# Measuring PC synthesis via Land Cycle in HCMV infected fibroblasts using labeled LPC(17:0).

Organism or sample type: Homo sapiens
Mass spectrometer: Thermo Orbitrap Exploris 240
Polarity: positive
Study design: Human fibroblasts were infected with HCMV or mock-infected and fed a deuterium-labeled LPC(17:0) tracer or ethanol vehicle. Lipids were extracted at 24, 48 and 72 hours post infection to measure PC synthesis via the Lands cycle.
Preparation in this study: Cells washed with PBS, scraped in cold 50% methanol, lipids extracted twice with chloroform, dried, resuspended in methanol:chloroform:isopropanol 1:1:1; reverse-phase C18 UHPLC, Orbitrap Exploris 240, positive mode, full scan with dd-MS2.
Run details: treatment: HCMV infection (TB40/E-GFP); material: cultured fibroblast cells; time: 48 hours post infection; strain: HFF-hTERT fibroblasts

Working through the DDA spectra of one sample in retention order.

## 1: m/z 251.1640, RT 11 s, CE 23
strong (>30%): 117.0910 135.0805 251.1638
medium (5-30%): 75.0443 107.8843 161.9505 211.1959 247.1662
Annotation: Ion formula C15H23O3+; adduct and structure open.
Peaks:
  75.0443 C3H7O2+
  117.0910 C6H13O2+
  135.0805 C9H11O+
  251.1638 C15H23O3+ precursor

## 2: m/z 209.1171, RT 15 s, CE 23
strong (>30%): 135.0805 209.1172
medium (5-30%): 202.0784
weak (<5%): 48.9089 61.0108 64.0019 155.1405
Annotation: Ion formula C12H17O3+; adduct and structure open.
Peaks:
  135.0805 C9H11O+
  209.1172 C12H17O3+ precursor

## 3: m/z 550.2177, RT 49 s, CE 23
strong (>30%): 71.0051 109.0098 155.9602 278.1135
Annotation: Ion formula C26H42NNaO4PS2+; adduct and structure open.
Peaks:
  109.0098 C6H5S+
